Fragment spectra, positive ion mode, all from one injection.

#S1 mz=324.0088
strong (>30%): 202.084 324.008 [precursor]
medium (5-30%): 132.068 201.077 [C10H9N4O+ loss of CH2BrNO] 216.064 224.965 [C8H6BrN2O+ loss of C3H5N3O] 226.963 228.064 236.966 [C9H6BrN2O+ loss of C2H5N3O] 238.964 245.090 264.960 [C10H6BrN2O2+ loss of CH5N3] 266.959 294.983 [C10H8BrN4O2+ loss of CH3N]
Call: Ion C11H11BrN5O2+, likely [M+H]+ of C11H10BrN5O2; structure open. Elutes at 2.0 min.
Structure candidates for C11H10BrN5O2 [M+H]+, most likely first: Nc1nc(O)c(C2=CCNC(=O)c3[nH]c(Br)cc32)[nH]1 (7%); Nc1nc(O)c(C2=CCNC(=O)c3[nH]cc(Br)c32)[nH]1 (7%); other (86%)

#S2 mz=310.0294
strong (>30%): 172.063 [C8H6N5+ loss of C3H7BrO] 250.981 [C10H8BrN2O+ loss of CH5N3] 252.979 310.029 [precursor]
medium (5-30%): 144.068 171.055 [C10H7N2O+ loss of CH6BrN3] 188.082 [C10H10N3O+ loss of CH3BrN2] 189.089 231.110 251.984
weak (<5%): 173.066 214.084 265.992 [C10H9BrN3O+ loss of CH4N2] 267.991
Call: Ion C11H13BrN5O+, likely [M+H]+ of C11H12BrN5O; structure open. Class: Carboxylic acids and derivatives. Elutes at 2.0 min.
Structure candidates for C11H12BrN5O [M+H]+, most likely first: Monobromoisophakellin, NC1=NC23CCCN2C(=O)c2[nH]cc(Br)c2C3N1 (18%); monobromophakellin, NC1=NC23CCCN2C(=O)c2cc(Br)cn2C3N1 (9%); NC1=NC2n3c(Br)ccc3C(=O)N3CCCC23N1 (7%); NC1=NC2c3cc(Br)[nH]c3C(=O)N3CCCC23N1 (in silico) (3%); other (63%)

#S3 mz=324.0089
strong (>30%): 202.084 324.008 [precursor]
medium (5-30%): 132.068 201.077 [C10H9N4O+ loss of CH2BrNO] 216.064 224.966 [C8H6BrN2O+ loss of C3H5N3O] 226.964 236.965 [C9H6BrN2O+ loss of C2H5N3O] 238.964 245.090 264.960 [C10H6BrN2O2+ loss of CH5N3] 266.958 294.981 [C10H8BrN4O2+ loss of CH3N] 296.980
Call: Ion C11H11BrN5O2+, likely [M+H]+ of C11H10BrN5O2; structure open. Class: Pyrroloazepines. Elutes at 2.6 min.
Structure candidates for C11H10BrN5O2 [M+H]+, most likely first: Nc1nc(O)c(C2=CCNC(=O)c3[nH]c(Br)cc32)[nH]1 (7%); Nc1nc(O)c(C2=CCNC(=O)c3[nH]cc(Br)c32)[nH]1 (7%); other (86%)

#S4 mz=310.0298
strong (>30%): 172.063 [C8H6N5+ loss of C3H7BrO] 250.981 [C10H8BrN2O+ loss of CH5N3] 252.979 310.029 [precursor]
medium (5-30%): 171.055 [C10H7N2O+ loss of CH6BrN3] 189.089 251.984
weak (<5%): 144.068 173.066 188.082 [C10H10N3O+ loss of CH3BrN2] 214.085 231.111 265.992 [C10H9BrN3O+ loss of CH4N2] 267.990
Call: Ion C11H13BrN5O+, likely [M+H]+ of C11H12BrN5O; structure open. Class: Carboxylic acids and derivatives. Elutes at 2.6 min.
Structure candidates for C11H12BrN5O [M+H]+, most likely first: Monobromoisophakellin, NC1=NC23CCCN2C(=O)c2[nH]cc(Br)c2C3N1 (18%); monobromophakellin, NC1=NC23CCCN2C(=O)c2cc(Br)cn2C3N1 (9%); NC1=NC2n3c(Br)ccc3C(=O)N3CCCC23N1 (7%); NC1=NC2c3cc(Br)[nH]c3C(=O)N3CCCC23N1 (in silico) (3%); other (63%)

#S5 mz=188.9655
strong (>30%): 145.960 [C4H5BrN+ loss of HNCO] 147.958 171.939 [C5H3BrNO+ loss of NH3] 173.937 188.965 [precursor]
medium (5-30%): 67.042 83.037 92.933 [CH2Br+ loss of C4H4N2O] 94.028 [C5H4NO+ loss of H2BrN] 94.931 116.933 [C3H2Br+ loss of C2H4N2O] 118.931 143.944 [C4H3BrN+ loss of CH3NO] 145.942
Call: Ion C5H6BrN2O+, likely [M+H]+ of C5H5BrN2O; structure open. Elutes at 2.9 min.
Structure candidates for C5H5BrN2O [M+H]+, most likely first: 4-bromo-1h-pyrrole-2-carboxamide, NC(=O)c1cc(Br)c[nH]1 (18%); 5-bromo-1H-pyrrole-2-carboxamide, NC(=O)c1ccc(Br)[nH]1 (14%); 4-bromo-1H-pyrrole-3-carboxamide, NC(=O)c1c[nH]cc1Br (9%); other (59%)

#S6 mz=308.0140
strong (>30%): 120.055 [C6H6N3+ loss of C5H5BrN2O] 137.082 [C6H9N4+ loss of C5H2BrNO]
medium (5-30%): 95.061 108.056 [C5H6N3+ loss of C6H5BrN2O] 308.014 [precursor]
weak (<5%): 93.045 121.058 138.085
Call: Level 3: related to the [M+H]+ ion of a known compound, Nc1nc(C2CCNC(=O)c3[nH]c(Br)cc32)c(O)[nH]1, with -H2O (-18.0106 Da). Ion formula C11H11BrN5O+. Likely change: water lost: an anhydro form, or an in-source dehydration ion of the same compound. The formula is firmer than the structure. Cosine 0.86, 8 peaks. Elutes at 4.4 min.

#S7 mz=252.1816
strong (>30%): 100.112 [C6H14N+ loss of C6H8N4O] 252.181 [precursor]
medium (5-30%): 128.118 [C6H14N3+ loss of C6H8N2O] 142.133 [C7H16N3+ loss of C5H6N2O] 159.160 [C7H19N4+ loss of C5H3NO] 235.155 [C12H19N4O+ loss of NH3]
weak (<5%): 86.096 [C5H12N+ loss of C7H10N4O] 94.029 [C5H4NO+ loss of C7H18N4] 101.115 111.091 [C6H11N2+ loss of C6H11N3O] 125.107 143.136 160.163 168.112
Call: Ion C12H22N5O+, likely [M+H]+ of C12H21N5O; structure open. Class: Carboxylic acids and derivatives. Elutes at 4.5 min.
Structure candidates for C12H21N5O [M+H]+, most likely first: CN(CCCCCN=C(N)N)C(=O)c1ccc[nH]1 (in silico) (9%); CN(CCCCN(C)C(=O)c1ccc[nH]1)C(=N)N (in silico) (3%); other (88%)

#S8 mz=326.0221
strong (>30%): 138.066 [C6H8N3O+ loss of C5H5BrN2O] 155.092 [C6H11N4O+ loss of C5H2BrNO]
medium (5-30%): 96.044 [C5H6NO+] 120.055 [C6H6N3+] 126.066 [C5H8N3O+ loss of C6H5BrN2O] 137.082 [C6H9N4+ loss of C5H4BrNO2] 139.068 181.072 [C7H9N4O2+ loss of C4H4BrN] 324.009 326.022 [precursor]
weak (<5%): 86.035 171.938 202.084 308.014 [C11H11BrN5O+ loss of H2O]
Call: Ion C11H13BrN5O2+, likely [M+H]+ of C11H12BrN5O2; structure open. Class: Carboxylic acids and derivatives. Elutes at 4.5 min.
Structure candidates for C11H12BrN5O2 [M+H]+, most likely first: Nc1nc(O)c(C2CCNC(=O)c3[nH]c(Br)cc32)[nH]1 (27%); N=C1NC(=O)C(=CCCNC(=O)c2cc(Br)c[nH]2)N1 (21%); other (52%)

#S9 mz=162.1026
strong (>30%): 147.079 162.102 [precursor]
medium (5-30%): 146.071 [C8H8N3+ loss of CH4]
weak (<5%): 120.080 [C8H10N+ loss of CH2N2] 148.082
Call: Ion C9H12N3+, likely [M+H]+ of C9H11N3; structure open. Elutes at 4.6 min.
Structure candidates for C9H11N3 [M+H]+, most likely first: 5,6-dimethyl-1H-benzimidazol-2-amine, Cc1cc2nc(N)[nH]c2cc1C (13%); other (87%)

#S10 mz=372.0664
strong (>30%): 140.082 [C6H10N3O+] 152.082 [C7H10N3O+]
medium (5-30%): 96.056 [C4H6N3+] 110.060 [C6H8NO+] 120.056 [C6H6N3+] 122.071 [C6H8N3+] 125.058 137.082 [C6H9N4+] 141.085 150.066 [C7H8N3O+] 340.040 [C12H15BrN5O2+ loss of CH4O] 342.038 372.064 [precursor]
weak (<5%): 308.014 [C11H11BrN5O+ loss of C2H8O2]
Call: Ion C13H19BrN5O3+, likely [M+H]+ of C13H18BrN5O3; structure open. Elutes at 4.7 min.

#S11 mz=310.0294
strong (>30%): 122.071 [C6H8N3+ (*CC=Cc1c[nH]c(N)n1)]
medium (5-30%): 80.050 [C5H6N+] 110.071 [C5H8N3+ (*C=Cc1c[nH]c(N)n1)] 310.030 [precursor]
weak (<5%): 96.056 [C4H6N3+] 123.074 139.098 [C6H11N4+ (*NCC=Cc1c[nH]c(N)n1)] 171.939 [C5H3BrNO+ (*C(=O)c1cc(Br)c[nH]1)] 173.937
Call: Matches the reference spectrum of N-[3-(2-amino-1H-imidazol-5-yl)prop-2-enyl]-4-bromo-1H-pyrrole-2-carboxamide. Formula C11H12BrN5O, ion [M+H]+, structure Nc1nc(C=CCNC(=O)c2cc(Br)c[nH]2)c[nH]1. Elutes at 4.8 min.

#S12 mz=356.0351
strong (>30%): 136.050 [C6H6N3O+] 153.077 [C6H9N4O+] 168.076 [C7H10N3O2+ loss of C5H5BrN2O] 324.009 [C11H11BrN5O2+ loss of CH4O] 326.007
medium (5-30%): 68.050 [C4H6N+] 98.060 [C5H8NO+] 125.059 140.082 [C6H10N3O+] 150.066 [C7H8N3O+] 153.054 167.092 [C7H11N4O+ loss of C5H4BrNO2] 179.056 [C7H7N4O2+ loss of C5H8BrNO] 356.035 [precursor]
Call: Ion C12H15BrN5O3+, likely [M+H]+ of C12H14BrN5O3; structure open. Class: Carboxylic acids and derivatives. Elutes at 4.8 min.
Structure candidates for C12H14BrN5O3 [M+H]+, most likely first: COC(C=C1NC(=N)NC1=O)CNC(=O)c1cc(Br)c[nH]1 (23%); COC1(C=CCNC(=O)c2cc(Br)c[nH]2)NC(=N)NC1=O (in silico) (9%); other (68%)

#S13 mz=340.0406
strong (>30%): 137.082 [C6H9N4+] 152.082 [C7H10N3O+ loss of C5H5BrN2O] 169.108 [C7H13N4O+ loss of C5H2BrNO] 340.040 [precursor]
medium (5-30%): 95.061 [C5H7N2+] 110.060 [C6H8NO+] 120.055 [C6H6N3+] 127.086 [C6H11N2O+] 137.058 153.084 308.014 [C11H11BrN5O+ loss of CH4O] 310.012
weak (<5%): 122.071 171.939 [C5H3BrNO+ loss of C7H12N4O]
Call: Ion C12H15BrN5O2+, likely [M+H]+ of C12H14BrN5O2; structure open. Elutes at 5.0 min.

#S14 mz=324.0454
strong (>30%): 136.087 [C7H10N3+ loss of C5H5BrN2O]
medium (5-30%): 94.065 [C6H8N+] 124.087 [C6H10N3+ loss of C6H5BrN2O] 137.090 138.102 153.113 [C7H13N4+ loss of C5H2BrNO] 155.129 324.045 [precursor]
weak (<5%): 80.050 [C5H6N+] 110.071 [C5H8N3+] 111.092 171.939 [C5H3BrNO+ loss of C7H12N4]
Call: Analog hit: N-[3-(2-amino-1H-imidazol-5-yl)prop-2-enyl]-4-bromo-1H-pyrrole-2-carboxamide | Nc1nc(C=CCNC(=O)c2cc(Br)c[nH]2)c[nH]1 | [M+H]+ | delta +14.0157 | +CH2. That gives C12H14BrN5O ([M+H]+). Most simply one more CH2 (methylated form or homolog), position undetermined. The formula is firmer than the structure. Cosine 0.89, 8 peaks. Elutes at 5.1 min.

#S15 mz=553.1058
strong (>30%): 137.082 [C6H9N4+] 217.072 246.098 [C11H12N5O2+] 365.147 [C17H17N8O2+ loss of C5H5BrN2O] 553.105 [precursor]
medium (5-30%): 120.055 [C6H6N3+] 162.077 [C7H8N5+] 176.082 [C9H10N3O+] 187.050 [C10H7N2O2+] 203.092 [C10H11N4O+] 229.072 [C11H9N4O2+] 320.126 337.152 [C16H17N8O+] 353.147 [C16H17N8O2+ loss of C6H5BrN2O]
Call: Ion C22H22BrN10O3+, likely [M+H]+ of C22H21BrN10O3; structure open. Class: Pyrroloazepines. Elutes at 5.1 min.
Structure candidates for C22H21BrN10O3 [M+H]+, most likely first: N=C1NC(=C2CCNC(=O)c3[nH]ccc32)C(=O)N1c1[nH]c(=N)[nH]c1C=CCNC(=O)c1cc(Br)c[nH]1 (11%); stylissazole C, N=c1[nH]cc(C2NC3=NC(=C4CCNC(=O)c5[nH]ccc54)C(=O)N3C2CNC(=O)c2cc(Br)c[nH]2)[nH]1 (5%); other (84%)

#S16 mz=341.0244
strong (>30%): 110.060 [C6H8NO+] 141.066 [C6H9N2O2+ loss of C6H5BrN2O] 153.066 [C7H9N2O2+ loss of C5H5BrN2O] 170.092 [C7H12N3O2+ loss of C5H2BrNO]
medium (5-30%): 97.040 [C4H5N2O+] 98.060 [C5H8NO+] 121.040 [C6H5N2O+] 127.087 [C6H11N2O+] 152.082 [C7H10N3O+ loss of C5H4BrNO2] 169.145 171.939 [C5H3BrNO+ loss of C7H11N3O2] 173.937 212.966 [C7H6BrN2O+ loss of C5H8N2O2] 214.964
Call: Ion C12H14BrN4O3+, likely [M+H]+ of C12H13BrN4O3; structure open. Elutes at 5.3 min.

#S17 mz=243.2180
strong (>30%): 243.217 [precursor]
medium (5-30%): 72.081 [C4H10N+ loss of C8H17N3O] 113.096 [C7H13O+ loss of C5H14N4] 114.103 [C5H12N3+ loss of C7H15NO] 184.169 [C11H22NO+ loss of CH5N3] 226.191 [C12H24N3O+ loss of NH3]
weak (<5%): 85.102 [C6H13+ loss of C6H14N4O] 130.121
Call: Ion C12H27N4O+, likely [M+H]+ of C12H26N4O; structure open. Elutes at 5.4 min.

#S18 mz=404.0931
strong (>30%): 120.055 137.058 [C6H8F3+] 137.082 [C5H13O4+] 152.081 [C7H10N3O+] 340.039 [C14H9F3N3O2S+ loss of C2H8O2] 342.038
medium (5-30%): 110.060 126.066 [C5H8N3O+] 140.081 [C6H10N3O+] 169.108 308.014 310.012 [C9H7F3N3O4S+ loss of C7H10] 372.066 [C15H13F3N3O3S+ loss of CH4O] 374.064
Call: Formula C16H16F3N3O4S ([M+H]+), rings plus double bonds: 9. No structure assigned. Elutes at 5.4 min.

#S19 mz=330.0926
strong (>30%): 100.112 [C6H14N+] 159.160 [C7H19N4+ loss of C5H2BrNO] 330.091 [precursor]
medium (5-30%): 86.097 [C5H12N+] 111.092 [C6H11N2+] 128.118 [C6H14N3+] 142.133 [C7H16N3+ loss of C5H5BrN2O] 160.163 171.939 [C5H3BrNO+ loss of C7H18N4] 173.937
weak (<5%): 101.115 138.066 139.049 156.076
Call: Ion C12H21BrN5O+, likely [M+H]+ of C12H20BrN5O; structure open. Class: Carboxylic acids and derivatives. Elutes at 5.5 min.
Structure candidates for C12H20BrN5O [M+H]+, most likely first: CN(CCCCCNC(=N)N)C(=O)c1cc(Br)c[nH]1 (in silico) (7%); CN(CCCCCNC(=O)c1cc(Br)c[nH]1)C(=N)N (in silico) (6%); other (87%)

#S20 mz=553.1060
strong (>30%): 137.081 [C6H9N4+] 246.098 [C11H12N5O2+] 308.013 323.124 [C16H15N6O2+] 348.119 [C17H14N7O2+] 365.145 [C17H17N8O2+ loss of C5H5BrN2O] 553.104 [precursor]
medium (5-30%): 120.055 [C6H6N3+] 187.049 217.071 306.098 [C16H12N5O2+] 310.011 319.092 [C16H11N6O2+] 366.148
Call: Ion C22H22BrN10O3+, likely [M+H]+ of C22H21BrN10O3; structure open. Class: Pyrroloazepines. Elutes at 5.7 min.

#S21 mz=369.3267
strong (>30%): 369.326 [precursor]
medium (5-30%): 121.101 [C9H13+] 171.939 173.937 178.159 [C12H20N+ loss of C13H21N] 192.175 [C13H22N+ loss of C12H19N] 326.284 [C23H36N+ loss of C2H5N]
weak (<5%): 133.100 [C10H13+] 147.116 [C11H15+] 193.178 204.175 [C14H22N+ loss of C11H19N] 312.269 [C22H34N+ loss of C3H7N]
Call: Ion C25H41N2+, likely [M+H]+ of C25H40N2; structure open. Elutes at 7.0 min.
Structure candidates for C25H40N2 [M+H]+, most likely first: Haliclonadiamine, C1=CC2C(CC3CCCCC32)NCCCNC2CC3CCCCC3C2C=C1 (30%); 1,3-bis(1-tricyclo[5.3.1.03,9]undecanyl)imidazolidine, C1CC2CC3CC(N4CCN(C56CC7CCCC(C5)C(C7)C6)C4)(C2)CC3C1 (8%); 1,4-bis(2-adamantyl)-1,4-diazepane, C1CN(C2C3CC4CC(C3)CC2C4)CCN(C2C3CC4CC(C3)CC2C4)C1 (6%); other (56%)

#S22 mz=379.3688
strong (>30%): 379.368 [precursor]
medium (5-30%): 72.081 [C4H10N+] 84.081 [C5H10N+] 86.097 [C5H12N+] 138.127 [C9H16N+] 169.169 [C10H21N2+]
weak (<5%): 361.359 [C24H45N2+ loss of H2O]
Call: Ion C24H47N2O+, likely [M+H]+ of C24H46N2O; structure open. Elutes at 7.4 min.

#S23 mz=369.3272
strong (>30%): 369.327 [precursor]
medium (5-30%): 121.101 [C9H13+] 178.159 [C12H20N+ loss of C13H21N] 192.175 [C13H22N+ loss of C12H19N] 204.176 [C14H22N+ loss of C11H19N]
weak (<5%): 326.285 [C23H36N+ loss of C2H5N]
Call: Ion C25H41N2+, likely [M+H]+ of C25H40N2; structure open. Elutes at 8.1 min.
Structure candidates for C25H40N2 [M+H]+, most likely first: Haliclonadiamine, C1=CC2C(CC3CCCCC32)NCCCNC2CC3CCCCC3C2C=C1 (7%); 1,4-bis(2-adamantyl)-1,4-diazepane, C1CN(C2C3CC4CC(C3)CC2C4)CCN(C2C3CC4CC(C3)CC2C4)C1 (5%); 1,3-bis(1-tricyclo[5.3.1.03,9]undecanyl)imidazolidine, C1CC2CC3CC(N4CCN(C56CC7CCCC(C5)C(C7)C6)C4)(C2)CC3C1 (5%); other (83%)

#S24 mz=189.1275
strong (>30%): 156.093 171.117 [C13H15+ loss of H2O] 189.127 [precursor]
medium (5-30%): 141.070 [C11H9+ loss of C2H8O] 155.085 [C12H11+ loss of CH6O] 157.096 159.080 [C11H11O+ loss of C2H6]
weak (<5%): 105.070 [C8H9+ loss of C5H8O] 119.085 [C9H11+ loss of C4H6O] 129.070 [C10H9+ loss of C3H8O] 130.077 145.101 [C11H13+ loss of C2H4O] 159.117 [C12H15+ loss of CH2O] 172.120
Call: Composition C13H17O+; not identified further. Elutes at 8.6 min.

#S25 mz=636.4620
strong (>30%): 184.073 [C5H15NO4P+]
medium (5-30%): 185.076 636.459 [precursor]
weak (<5%): 86.096 125.000 [C2H6O4P+]
Call: Lipid PC 25:0 (C33H66NO8P, [M+H]+); chains and positions are not fixed. Elutes at 13.3 min.

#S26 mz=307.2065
strong (>30%): 133.101 [C10H13+ loss of C12H14O] 305.248
medium (5-30%): 91.055 [C7H7+] 93.070 [C7H9+] 95.049 [C6H7O+] 97.066 [C6H9O+] 105.071 [C8H9+] 119.086 [C9H11+ loss of C13H16O] 143.085 [C11H11+ loss of C11H16O] 157.101 [C12H13+ loss of C10H14O] 158.109 159.117 [C12H15+ loss of C10H12O] 169.101 [C13H13+ loss of C9H14O] 173.133 [C13H17+ loss of C9H10O]
Call: Composition C22H27O+; not identified further. Elutes at 14.3 min.

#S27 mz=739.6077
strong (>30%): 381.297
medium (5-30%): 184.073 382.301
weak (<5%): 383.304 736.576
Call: Composition C42H84NaO8+; not identified further. Elutes at 15.4 min.

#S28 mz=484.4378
strong (>30%): 201.186 [C12H25O2+]
medium (5-30%): 85.029 [C4H5O2+] 202.189 219.196 [C12H27O3+] 243.234 [C15H31O2+] 484.436 [precursor]
Call: Tentative composition C29H58NO4+. Elutes at 15.9 min.

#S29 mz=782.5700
strong (>30%): 146.982 [C2H5NaO4P+] 184.073 782.565 [precursor]
medium (5-30%): 86.097 [C5H12N+] 523.507 [C34H67O3+] 577.517 599.501
weak (<5%): 85.102 125.000 185.076 204.041 327.290 524.511 578.521
Call: Composition C42H82NNaO8P+; not identified further. Elutes at 16.6 min.

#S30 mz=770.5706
strong (>30%): 184.073 [C5H15NO4P+]
medium (5-30%): 146.982 770.566 [precursor]
weak (<5%): 86.097 125.000 185.076 768.552
Call: Ion C43H81NO8P+, likely [M+H]+ of C43H80NO8P; structure open. Elutes at 16.6 min.

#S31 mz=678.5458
strong (>30%): 523.508 [C34H67O3+ loss of C3H10NO4P] 524.512 678.542 [precursor]
medium (5-30%): 71.086 [C5H11+] 83.086 [C6H11+] 85.102 [C6H13+] 99.118 [C7H15+] 184.073 [C5H15NO4P+] 525.516 535.510 [C35H67O3+ loss of C2H10NO4P]
weak (<5%): 95.086 [C7H11+] 97.102 [C7H13+] 109.101 [C8H13+] 113.133 [C8H17+]
Call: Ion C37H77NO7P+; neutral C37H76NO7P, RDBE 1; structure open. Elutes at 17.2 min.

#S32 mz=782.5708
strong (>30%): 146.982 [C2H5NaO4P+] 184.073
medium (5-30%): 86.097 [C5H12N+] 204.042 782.567 [precursor]
weak (<5%): 104.108 125.000 185.077 577.519 599.499
Call: Composition C42H82NNaO8P+; not identified further. Elutes at 17.7 min.

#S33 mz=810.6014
strong (>30%): 184.073 [C5H15NO4P+]
medium (5-30%): 146.982 808.583 810.597 [precursor]
weak (<5%): 86.097 [C5H12N+] 104.107 125.000 185.076
Call: Ion C46H85NO8P+, likely [M+H]+ of C46H84NO8P; structure open. Class: Glycerophospholipids. Elutes at 17.9 min.

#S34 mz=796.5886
strong (>30%): 184.073 [C5H15NO4P+]
medium (5-30%): 86.097 [C5H12N+] 104.107 [C5H14NO+] 146.982 185.077 792.635 793.639 796.586 [precursor]
weak (<5%): 125.000 [C2H6O4P+] 591.533 794.638
Call: Tentative composition C45H83NO8P+. Elutes at 18.2 min.

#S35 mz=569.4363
strong (>30%): 133.101 [C10H13+] 171.116 [C13H15+] 173.132 [C13H17+] 199.148 [C15H19+] 263.179
medium (5-30%): 119.086 [C9H11+] 121.101 [C9H13+] 143.085 [C11H11+] 145.101 [C11H13+] 149.096 157.101 [C12H13+] 197.132 [C15H17+] 209.132 [C16H17+] 221.132 [C17H17+]
Call: Formula C40H56O2, ion [M+H]+. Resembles Zeaxanthin (CC(C=CC=C(C)C=CC1=C(C)CC(O)CC1(C)C)=CC=CC=C(C)C=CC=C(C)C=CC1=C(C)CC(O)CC1(C)C) but not peak for peak; possibly an isomer. Belongs to Lipids and lipid-like molecules / Prenol lipids. Elutes at 19.3 min.

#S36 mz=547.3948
strong (>30%): 133.101 [C10H13+] 145.101 [C11H13+] 157.101 [C12H13+] 171.116 [C13H15+] 173.132 [C13H17+] 199.148 [C15H19+]
medium (5-30%): 93.070 [C7H9+] 105.070 [C8H9+] 119.085 [C9H11+] 121.101 [C9H13+] 143.085 [C11H11+] 197.132 [C15H17+] 209.132 [C16H17+] 263.179 [C20H23+]
Call: Tentative composition C40H51O+. Class: Prenol lipids. Elutes at 19.8 min.

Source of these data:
Sample origin: Axinella (sponge)
Run details: material: frozen sponge tissue; setting: Solomon Islands; extract: dichloromethane-methanol (1:1); method: C18 reversed phase, positive ESI, Bruker ImpactII Qq-TOF
Title: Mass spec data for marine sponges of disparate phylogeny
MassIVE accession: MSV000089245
